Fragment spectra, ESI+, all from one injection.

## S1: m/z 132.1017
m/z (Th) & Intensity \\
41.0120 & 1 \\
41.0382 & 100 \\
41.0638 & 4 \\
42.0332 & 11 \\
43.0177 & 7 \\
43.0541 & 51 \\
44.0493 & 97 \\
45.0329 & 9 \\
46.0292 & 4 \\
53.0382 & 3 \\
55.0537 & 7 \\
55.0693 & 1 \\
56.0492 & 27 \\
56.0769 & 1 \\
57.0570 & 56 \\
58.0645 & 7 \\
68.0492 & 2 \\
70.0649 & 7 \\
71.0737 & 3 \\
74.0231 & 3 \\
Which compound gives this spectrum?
Likely formula C6H13NO2 ([M+H]+, ion C6H14NO2+). Elutes at 0.6 min.
Possible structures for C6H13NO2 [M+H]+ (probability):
  Leucine, CC(C)CC(N)C(=O)O 40%
  Isoleucine, CCC(C)C(N)C(=O)O 20%
  not listed 40%

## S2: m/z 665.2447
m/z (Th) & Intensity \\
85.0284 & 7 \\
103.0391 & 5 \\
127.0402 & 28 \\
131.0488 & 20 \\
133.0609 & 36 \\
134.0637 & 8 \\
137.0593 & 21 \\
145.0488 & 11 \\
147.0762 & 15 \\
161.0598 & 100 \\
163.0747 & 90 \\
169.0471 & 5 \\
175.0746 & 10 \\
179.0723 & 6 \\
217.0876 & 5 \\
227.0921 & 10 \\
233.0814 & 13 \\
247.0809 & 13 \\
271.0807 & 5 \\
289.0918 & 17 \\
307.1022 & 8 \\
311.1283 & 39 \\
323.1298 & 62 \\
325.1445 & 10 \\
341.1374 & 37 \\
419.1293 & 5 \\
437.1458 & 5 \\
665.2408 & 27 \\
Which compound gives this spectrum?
Ion formula C32H41O15+; adduct and structure open. Elutes at 1.4 min.

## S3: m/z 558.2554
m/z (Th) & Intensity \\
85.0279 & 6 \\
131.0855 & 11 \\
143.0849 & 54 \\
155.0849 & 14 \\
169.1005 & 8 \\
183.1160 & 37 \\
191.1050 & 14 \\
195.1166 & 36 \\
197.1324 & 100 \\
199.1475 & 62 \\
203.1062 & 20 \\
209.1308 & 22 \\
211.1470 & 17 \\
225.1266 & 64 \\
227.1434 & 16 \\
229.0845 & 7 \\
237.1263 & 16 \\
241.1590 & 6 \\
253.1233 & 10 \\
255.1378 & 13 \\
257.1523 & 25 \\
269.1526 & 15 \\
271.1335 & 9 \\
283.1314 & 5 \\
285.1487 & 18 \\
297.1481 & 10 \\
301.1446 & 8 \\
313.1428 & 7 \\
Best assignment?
Likely formula C26H36O12 ([M+NH4]+, ion C26H40NO12+). Elutes at 1.5 min.

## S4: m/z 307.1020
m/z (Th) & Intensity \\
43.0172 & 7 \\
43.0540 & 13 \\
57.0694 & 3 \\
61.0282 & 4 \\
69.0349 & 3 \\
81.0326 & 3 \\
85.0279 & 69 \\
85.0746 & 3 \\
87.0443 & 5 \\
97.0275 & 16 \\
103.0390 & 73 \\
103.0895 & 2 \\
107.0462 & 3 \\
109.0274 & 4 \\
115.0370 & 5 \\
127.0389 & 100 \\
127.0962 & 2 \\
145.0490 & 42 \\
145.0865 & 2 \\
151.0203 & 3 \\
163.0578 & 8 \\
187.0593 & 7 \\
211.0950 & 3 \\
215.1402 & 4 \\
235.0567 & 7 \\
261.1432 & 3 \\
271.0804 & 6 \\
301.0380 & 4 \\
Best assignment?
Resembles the [M+H-H2O]+ spectrum of Turanose (OCC1OC(OC2C(O)C(O)COC2(O)CO)C(O)C(O)C1O, m/z 325.1129); the precursor differs by -H2O. Ion formula C12H19O9+. The link is tentative. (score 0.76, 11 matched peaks). Elutes at 1.5 min.

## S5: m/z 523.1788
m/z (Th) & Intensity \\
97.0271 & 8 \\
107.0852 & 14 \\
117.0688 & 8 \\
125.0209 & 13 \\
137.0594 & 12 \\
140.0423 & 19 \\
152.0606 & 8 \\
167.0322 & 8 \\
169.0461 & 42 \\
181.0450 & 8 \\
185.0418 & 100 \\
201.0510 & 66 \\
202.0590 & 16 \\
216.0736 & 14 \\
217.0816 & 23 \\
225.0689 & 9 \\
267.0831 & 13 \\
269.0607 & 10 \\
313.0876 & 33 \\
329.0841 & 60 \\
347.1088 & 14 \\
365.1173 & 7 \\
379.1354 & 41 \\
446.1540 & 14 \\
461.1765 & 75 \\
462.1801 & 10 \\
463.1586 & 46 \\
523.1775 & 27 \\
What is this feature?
Likely formula C23H32O12 ([M+Na]+, ion C23H32NaO12+). Elutes at 1.5 min.
Possible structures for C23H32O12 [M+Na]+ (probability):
  C=CCc1cc(OC)c(OC2OC(COC(=O)CC(C)(O)CC(=O)O)C(O)C(O)C2O)c(OC)c1 (in silico) 20%
  not listed 80%

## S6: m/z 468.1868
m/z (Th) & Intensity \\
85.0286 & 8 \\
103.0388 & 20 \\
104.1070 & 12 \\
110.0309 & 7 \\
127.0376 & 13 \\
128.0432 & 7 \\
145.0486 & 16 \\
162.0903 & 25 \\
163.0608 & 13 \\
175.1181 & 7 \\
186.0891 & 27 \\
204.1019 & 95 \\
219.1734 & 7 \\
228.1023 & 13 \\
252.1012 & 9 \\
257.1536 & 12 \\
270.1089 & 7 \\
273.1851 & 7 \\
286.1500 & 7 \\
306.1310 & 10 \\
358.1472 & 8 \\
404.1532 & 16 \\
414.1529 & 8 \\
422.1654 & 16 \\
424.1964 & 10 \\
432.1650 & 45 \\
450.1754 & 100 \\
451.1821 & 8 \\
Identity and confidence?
Likely formula C22H29NO10 ([M+H]+, ion C22H30NO10+). Elutes at 1.5 min.
Possible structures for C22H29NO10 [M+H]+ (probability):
  CC(O)(CC(=O)O)CC(=O)OCC1OC(OCCc2c[nH]c3ccccc23)C(O)C(O)C1O (in silico) 22%
  not listed 78%

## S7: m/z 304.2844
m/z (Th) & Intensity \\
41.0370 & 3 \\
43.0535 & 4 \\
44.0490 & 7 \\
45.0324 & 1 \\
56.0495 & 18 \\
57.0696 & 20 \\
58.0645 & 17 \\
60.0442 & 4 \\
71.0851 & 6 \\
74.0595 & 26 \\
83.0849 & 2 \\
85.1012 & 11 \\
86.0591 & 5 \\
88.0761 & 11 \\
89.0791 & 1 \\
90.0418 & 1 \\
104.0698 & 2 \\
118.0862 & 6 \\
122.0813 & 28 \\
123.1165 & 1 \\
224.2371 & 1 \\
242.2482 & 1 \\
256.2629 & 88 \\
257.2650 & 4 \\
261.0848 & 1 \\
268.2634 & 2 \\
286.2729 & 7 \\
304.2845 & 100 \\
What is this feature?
Ion formula C17H38NO3+; adduct and structure open. Likely class: Organonitrogen compounds. Elutes at 1.7 min.

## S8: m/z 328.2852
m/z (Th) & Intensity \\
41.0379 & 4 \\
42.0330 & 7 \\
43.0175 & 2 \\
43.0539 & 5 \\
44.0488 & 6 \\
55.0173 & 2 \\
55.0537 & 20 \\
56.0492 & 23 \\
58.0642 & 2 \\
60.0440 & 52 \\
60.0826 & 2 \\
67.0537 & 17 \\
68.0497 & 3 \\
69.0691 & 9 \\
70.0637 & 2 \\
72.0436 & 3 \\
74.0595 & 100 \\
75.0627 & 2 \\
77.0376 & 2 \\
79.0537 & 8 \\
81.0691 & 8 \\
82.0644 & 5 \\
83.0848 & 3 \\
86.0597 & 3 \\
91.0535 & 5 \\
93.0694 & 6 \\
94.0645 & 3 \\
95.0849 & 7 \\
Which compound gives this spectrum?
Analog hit: 3-hydroxyhexadecanoyl serine | CCCCCCCCCCCCCC(O)CC(=O)NC(CO)C(=O)O | [M+H]+ | delta -31.9898 | -O2. Ion C19H38NO3+, neutral C19H37NO3. The link is tentative. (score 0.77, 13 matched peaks). Elutes at 1.8 min.

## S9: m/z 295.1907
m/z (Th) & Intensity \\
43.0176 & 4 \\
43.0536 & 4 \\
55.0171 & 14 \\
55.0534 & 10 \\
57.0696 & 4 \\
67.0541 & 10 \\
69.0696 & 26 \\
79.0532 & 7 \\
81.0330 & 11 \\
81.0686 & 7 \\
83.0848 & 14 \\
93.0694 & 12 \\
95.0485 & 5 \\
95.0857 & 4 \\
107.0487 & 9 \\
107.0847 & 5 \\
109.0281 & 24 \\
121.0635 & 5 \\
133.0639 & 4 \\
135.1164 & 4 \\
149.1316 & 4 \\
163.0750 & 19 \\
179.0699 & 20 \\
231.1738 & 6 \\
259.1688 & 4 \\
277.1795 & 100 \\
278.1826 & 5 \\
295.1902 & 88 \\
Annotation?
Likely formula C17H26O4 ([M+H]+, ion C17H27O4+). Elutes at 1.8 min.

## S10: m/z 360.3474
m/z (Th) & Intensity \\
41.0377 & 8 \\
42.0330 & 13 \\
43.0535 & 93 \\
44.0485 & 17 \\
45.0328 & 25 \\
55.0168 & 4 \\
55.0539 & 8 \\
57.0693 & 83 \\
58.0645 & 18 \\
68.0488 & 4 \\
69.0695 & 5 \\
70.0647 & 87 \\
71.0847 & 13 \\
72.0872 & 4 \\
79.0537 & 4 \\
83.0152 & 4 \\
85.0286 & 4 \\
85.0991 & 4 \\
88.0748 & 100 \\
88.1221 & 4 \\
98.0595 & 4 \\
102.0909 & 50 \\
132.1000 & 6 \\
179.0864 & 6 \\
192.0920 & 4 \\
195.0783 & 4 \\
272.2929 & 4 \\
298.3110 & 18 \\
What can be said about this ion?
Ion formula C21H46NO3+; adduct and structure open. Elutes at 1.8 min.
Possible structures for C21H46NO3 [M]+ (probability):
  CCCCCCCCCCCCCCC[N+](CCO)(CCO)CCO (in silico) 15%
  not listed 85%

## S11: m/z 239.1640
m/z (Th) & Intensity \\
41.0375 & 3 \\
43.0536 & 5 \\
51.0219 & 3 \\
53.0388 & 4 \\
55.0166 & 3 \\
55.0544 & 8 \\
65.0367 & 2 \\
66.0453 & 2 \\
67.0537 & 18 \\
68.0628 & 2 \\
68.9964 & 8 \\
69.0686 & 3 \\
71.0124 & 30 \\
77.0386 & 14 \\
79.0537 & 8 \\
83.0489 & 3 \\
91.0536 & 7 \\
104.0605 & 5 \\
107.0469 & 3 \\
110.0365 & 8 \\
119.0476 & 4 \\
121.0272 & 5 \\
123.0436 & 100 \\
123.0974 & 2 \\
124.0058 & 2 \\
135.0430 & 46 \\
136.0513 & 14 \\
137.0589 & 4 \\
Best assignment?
Likely formula C14H22O3 ([M+H]+, ion C14H23O3+). Elutes at 1.8 min.

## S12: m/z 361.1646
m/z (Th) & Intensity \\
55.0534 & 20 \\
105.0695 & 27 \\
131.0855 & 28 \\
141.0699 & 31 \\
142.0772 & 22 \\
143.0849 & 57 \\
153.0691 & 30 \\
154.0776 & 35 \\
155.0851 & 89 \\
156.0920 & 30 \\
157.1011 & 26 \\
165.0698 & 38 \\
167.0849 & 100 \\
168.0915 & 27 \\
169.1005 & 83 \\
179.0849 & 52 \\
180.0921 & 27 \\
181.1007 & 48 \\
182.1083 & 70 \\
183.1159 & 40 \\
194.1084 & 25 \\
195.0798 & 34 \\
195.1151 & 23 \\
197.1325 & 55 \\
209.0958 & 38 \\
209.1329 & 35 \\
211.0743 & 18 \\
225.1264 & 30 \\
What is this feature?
Best formula C20H24O6 as [M+H]+; not identified further. Elutes at 1.8 min.

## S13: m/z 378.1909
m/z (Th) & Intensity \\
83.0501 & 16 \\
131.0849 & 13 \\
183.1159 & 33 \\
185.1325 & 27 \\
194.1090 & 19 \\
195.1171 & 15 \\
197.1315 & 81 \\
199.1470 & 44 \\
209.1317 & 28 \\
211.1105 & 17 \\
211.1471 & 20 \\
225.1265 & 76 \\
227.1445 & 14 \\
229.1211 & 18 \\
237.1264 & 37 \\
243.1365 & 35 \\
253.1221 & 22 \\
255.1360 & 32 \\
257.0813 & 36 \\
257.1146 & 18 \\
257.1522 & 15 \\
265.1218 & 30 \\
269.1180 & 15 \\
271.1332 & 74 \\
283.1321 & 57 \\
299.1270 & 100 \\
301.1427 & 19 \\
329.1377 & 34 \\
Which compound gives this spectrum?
Likely formula C20H24O6 ([M+NH4]+, ion C20H28NO6+). Elutes at 1.8 min.

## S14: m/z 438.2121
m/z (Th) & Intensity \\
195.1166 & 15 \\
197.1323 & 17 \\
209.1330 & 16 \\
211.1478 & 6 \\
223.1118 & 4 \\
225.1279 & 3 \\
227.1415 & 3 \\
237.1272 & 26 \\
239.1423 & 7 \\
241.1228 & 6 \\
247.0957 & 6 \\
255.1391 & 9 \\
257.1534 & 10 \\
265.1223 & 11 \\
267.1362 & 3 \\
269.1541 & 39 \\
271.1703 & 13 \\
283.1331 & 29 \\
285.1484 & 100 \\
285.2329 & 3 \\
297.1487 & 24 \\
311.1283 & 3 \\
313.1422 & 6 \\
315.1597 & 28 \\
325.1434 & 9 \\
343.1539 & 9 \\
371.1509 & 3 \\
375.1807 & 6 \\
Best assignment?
Likely formula C22H28O8 ([M+NH4]+, ion C22H32NO8+). Elutes at 1.8 min.

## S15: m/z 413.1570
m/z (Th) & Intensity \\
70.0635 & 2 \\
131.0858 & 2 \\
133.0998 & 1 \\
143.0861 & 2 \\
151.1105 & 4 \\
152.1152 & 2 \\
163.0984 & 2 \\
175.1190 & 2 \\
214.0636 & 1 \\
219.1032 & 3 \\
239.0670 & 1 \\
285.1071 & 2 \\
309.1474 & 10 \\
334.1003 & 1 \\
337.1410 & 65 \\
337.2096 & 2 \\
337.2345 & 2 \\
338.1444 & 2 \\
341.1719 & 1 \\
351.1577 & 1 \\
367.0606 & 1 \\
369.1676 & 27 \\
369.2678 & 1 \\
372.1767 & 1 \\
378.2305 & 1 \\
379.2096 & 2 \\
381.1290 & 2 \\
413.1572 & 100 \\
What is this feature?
Likely formula C21H26O7 ([M+Na]+, ion C21H26NaO7+). Elutes at 1.9 min.

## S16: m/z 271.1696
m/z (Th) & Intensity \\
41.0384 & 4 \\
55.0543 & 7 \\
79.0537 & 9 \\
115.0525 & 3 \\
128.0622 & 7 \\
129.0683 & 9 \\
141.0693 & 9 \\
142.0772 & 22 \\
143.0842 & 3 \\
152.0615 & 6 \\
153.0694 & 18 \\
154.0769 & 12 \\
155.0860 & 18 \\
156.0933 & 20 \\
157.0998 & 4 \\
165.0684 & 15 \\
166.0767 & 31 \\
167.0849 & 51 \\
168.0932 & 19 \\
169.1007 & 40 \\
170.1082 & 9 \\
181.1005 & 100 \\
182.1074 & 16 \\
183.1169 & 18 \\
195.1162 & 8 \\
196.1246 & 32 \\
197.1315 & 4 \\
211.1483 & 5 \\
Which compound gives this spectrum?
Ion formula probably C18H23O2+. Elutes at 1.9 min.

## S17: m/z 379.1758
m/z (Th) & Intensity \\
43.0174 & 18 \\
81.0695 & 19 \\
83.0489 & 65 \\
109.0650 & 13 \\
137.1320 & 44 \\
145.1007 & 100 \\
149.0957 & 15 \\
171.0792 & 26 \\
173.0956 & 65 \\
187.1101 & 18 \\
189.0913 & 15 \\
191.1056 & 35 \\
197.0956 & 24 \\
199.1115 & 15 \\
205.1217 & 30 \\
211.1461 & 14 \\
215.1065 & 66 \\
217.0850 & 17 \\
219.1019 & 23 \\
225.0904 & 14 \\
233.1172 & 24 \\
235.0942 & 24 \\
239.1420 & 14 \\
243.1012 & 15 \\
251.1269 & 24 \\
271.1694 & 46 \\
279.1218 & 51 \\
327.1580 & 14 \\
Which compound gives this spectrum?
Likely formula C20H26O7 ([M+H]+, ion C20H27O7+). Elutes at 2.0 min.

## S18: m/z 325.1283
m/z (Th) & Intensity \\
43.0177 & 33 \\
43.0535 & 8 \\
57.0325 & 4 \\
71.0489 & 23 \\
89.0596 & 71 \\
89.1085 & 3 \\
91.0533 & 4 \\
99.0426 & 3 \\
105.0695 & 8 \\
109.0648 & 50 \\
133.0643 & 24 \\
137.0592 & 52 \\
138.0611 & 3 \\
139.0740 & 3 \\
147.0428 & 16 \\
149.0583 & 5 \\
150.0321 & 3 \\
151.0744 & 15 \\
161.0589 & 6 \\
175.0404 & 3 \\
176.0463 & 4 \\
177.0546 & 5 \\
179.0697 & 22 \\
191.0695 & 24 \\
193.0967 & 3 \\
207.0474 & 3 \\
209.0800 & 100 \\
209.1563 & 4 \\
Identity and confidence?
Likely formula C16H20O7 ([M+H]+, ion C16H21O7+). Elutes at 2.2 min.
Possible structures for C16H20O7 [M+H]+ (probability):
  COc1cc(C(O)C(C)OC(=O)C2(C)OC2C)cc2c1OCO2 (in silico) 13%
  not listed 87%

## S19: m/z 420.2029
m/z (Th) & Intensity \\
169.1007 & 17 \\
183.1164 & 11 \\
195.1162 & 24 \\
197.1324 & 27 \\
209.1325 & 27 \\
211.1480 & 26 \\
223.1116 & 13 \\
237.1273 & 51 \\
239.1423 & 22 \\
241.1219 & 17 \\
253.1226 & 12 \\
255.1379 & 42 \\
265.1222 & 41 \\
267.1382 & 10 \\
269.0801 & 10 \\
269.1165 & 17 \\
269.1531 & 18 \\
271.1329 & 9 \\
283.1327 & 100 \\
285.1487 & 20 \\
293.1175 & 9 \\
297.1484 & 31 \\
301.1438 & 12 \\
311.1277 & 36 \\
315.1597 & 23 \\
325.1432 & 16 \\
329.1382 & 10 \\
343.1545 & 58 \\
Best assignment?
Likely formula C22H26O7 ([M+NH4]+, ion C22H30NO7+). Elutes at 2.3 min.
Possible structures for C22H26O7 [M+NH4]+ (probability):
  C=C1CC23CC1CCC2C12OC(=O)C(C)(C4OC4C1OC(C)=O)C2C3C(=O)OC 8%
  C=CC1(C)CCC2C(C)(COC(C)=O)C3C=C4C=C(OC)OC(=O)C1C42OC3=O 7%
  not listed 85%

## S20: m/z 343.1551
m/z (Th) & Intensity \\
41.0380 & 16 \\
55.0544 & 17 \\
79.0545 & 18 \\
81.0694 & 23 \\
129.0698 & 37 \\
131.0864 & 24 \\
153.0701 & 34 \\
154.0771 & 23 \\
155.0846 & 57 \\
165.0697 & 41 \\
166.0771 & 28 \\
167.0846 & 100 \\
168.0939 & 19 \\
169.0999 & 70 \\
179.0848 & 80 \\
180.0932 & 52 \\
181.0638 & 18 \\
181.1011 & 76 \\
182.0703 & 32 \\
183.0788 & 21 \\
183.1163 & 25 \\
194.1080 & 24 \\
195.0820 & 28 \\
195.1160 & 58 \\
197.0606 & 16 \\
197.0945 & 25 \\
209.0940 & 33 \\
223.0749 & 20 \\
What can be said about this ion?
Ion formula C20H23O5+; adduct and structure open. May be an in-source fragment. Elutes at 2.3 min.

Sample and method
Source: Thapsia garganica
Preparation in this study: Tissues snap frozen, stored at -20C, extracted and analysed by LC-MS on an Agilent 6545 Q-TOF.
Study: Thapsia Chemical Defense
Keywords: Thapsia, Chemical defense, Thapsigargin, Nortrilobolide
